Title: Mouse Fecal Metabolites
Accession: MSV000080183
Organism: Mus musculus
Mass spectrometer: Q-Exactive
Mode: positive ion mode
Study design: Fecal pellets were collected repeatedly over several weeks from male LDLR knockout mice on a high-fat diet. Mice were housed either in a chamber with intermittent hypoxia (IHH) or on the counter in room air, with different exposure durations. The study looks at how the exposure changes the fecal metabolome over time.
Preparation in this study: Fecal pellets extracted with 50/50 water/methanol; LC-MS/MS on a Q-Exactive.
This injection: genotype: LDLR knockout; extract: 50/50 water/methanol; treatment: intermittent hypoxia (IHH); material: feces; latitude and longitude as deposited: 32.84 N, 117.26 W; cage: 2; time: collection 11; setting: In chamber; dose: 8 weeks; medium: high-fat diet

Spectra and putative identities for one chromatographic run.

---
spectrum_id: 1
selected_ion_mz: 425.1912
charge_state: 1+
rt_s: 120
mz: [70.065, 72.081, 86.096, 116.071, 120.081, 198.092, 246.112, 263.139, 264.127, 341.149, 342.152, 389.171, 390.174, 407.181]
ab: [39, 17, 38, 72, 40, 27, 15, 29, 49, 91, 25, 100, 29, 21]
Likely formula C20H28N2O8 ([M+H]+, ion C20H29N2O8+).
Annotated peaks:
m/z 70.065 C4H8N+
m/z 72.081 C4H10N+
m/z 86.096 C5H12N+
m/z 116.071 C5H10NO2+
m/z 120.081 C8H10N+
m/z 198.092 C13H12NO+
m/z 246.112 C14H16NO3+
m/z 263.139 C14H19N2O3+
m/z 264.127 C17H16N2O+•
m/z 341.149 C19H21N2O4+ (loss of CH8O4)
m/z 389.171 C20H25N2O6+ (loss of 2 H2O)
m/z 407.181 C20H27N2O7+ (loss of H2O)
Possible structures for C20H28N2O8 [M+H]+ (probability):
0.13 O=C(CNC(Cc1ccccc1)C(=O)N1CCCC1C(=O)O)C(O)C(O)C(O)CO (in silico)
0.04 O=C(O)C1CCCN1C(=O)C(Cc1ccccc1)NCC1(O)OC(CO)C(O)C1O (in silico)
0.83 not listed

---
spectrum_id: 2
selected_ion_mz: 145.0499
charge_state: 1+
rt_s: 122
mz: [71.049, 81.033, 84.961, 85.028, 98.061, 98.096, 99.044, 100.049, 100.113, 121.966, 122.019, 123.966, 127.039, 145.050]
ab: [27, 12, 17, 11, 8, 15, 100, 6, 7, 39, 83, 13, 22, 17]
The ion is C6H9O4+.
Annotated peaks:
m/z 71.049 C4H7O+ (loss of C2H2O3)
m/z 81.033 C5H5O+ (loss of CH2O2 + H2O)
m/z 85.028 C4H5O2+ (loss of C2H4O2)
m/z 99.044 C5H7O2+ (loss of CH2O2)
m/z 127.039 C6H7O3+ (loss of H2O)
m/z 145.050 precursor

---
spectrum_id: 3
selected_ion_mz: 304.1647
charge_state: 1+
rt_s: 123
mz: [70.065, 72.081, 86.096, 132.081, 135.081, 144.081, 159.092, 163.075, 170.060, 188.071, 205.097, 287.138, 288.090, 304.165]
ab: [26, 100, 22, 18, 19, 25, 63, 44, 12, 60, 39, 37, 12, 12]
[M+H]+ of C16H21N3O3. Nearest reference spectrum Val-trp, C(=O)(NC(Cc1c[nH]c2ccccc12)C(=O)O)C(N)C(C)C; the fit is partial, so an isomer is as likely.
Annotated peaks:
m/z 70.065 C4H8N+
m/z 72.081 C4H10N+
m/z 86.096 C5H12N+
m/z 132.081 C9H10N+
m/z 135.081 C9H11O+
m/z 144.081 C10H10N+
m/z 159.092 C10H11N2+
m/z 163.075 C10H11O2+
m/z 170.060 C11H8NO+
m/z 188.071 C11H10NO2+
m/z 205.097 C11H13N2O2+ (loss of C5H9NO)
m/z 287.138 C16H19N2O3+ (loss of NH3)
m/z 304.165 precursor

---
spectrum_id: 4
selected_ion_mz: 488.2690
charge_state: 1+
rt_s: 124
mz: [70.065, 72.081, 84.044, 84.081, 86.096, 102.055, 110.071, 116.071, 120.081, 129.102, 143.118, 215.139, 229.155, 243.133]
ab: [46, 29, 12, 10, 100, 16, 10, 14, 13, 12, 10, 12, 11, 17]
The ion is C21H38N5O8+.
Annotated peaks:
m/z 70.065 C4H8N+
m/z 72.081 C4H10N+
m/z 84.044 C4H6NO+
m/z 84.081 C5H10N+
m/z 86.096 C5H12N+
m/z 102.055 C4H8NO2+
m/z 110.071 C5H8N3+
m/z 116.071 C5H10NO2+
m/z 120.081 C8H10N+
m/z 129.102 C6H13N2O+
m/z 143.118 C7H15N2O+
m/z 215.139 C10H19N2O3+
m/z 229.155 C11H21N2O3+
m/z 243.133 C11H19N2O4+

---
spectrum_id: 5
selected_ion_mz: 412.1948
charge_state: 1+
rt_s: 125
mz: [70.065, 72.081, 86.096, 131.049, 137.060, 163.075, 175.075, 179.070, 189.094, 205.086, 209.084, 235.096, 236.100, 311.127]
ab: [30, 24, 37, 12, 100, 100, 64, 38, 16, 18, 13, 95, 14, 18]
The ion is C20H30NO8+.
Annotated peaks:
m/z 131.049 C9H7O+
m/z 137.060 C8H9O2+
m/z 163.075 C10H11O2+
m/z 175.075 C11H11O2+
m/z 179.070 C10H11O3+
m/z 205.086 C12H13O3+
m/z 209.084 C14H11NO+•
m/z 235.096 C13H15O4+
m/z 311.127 C19H19O4+
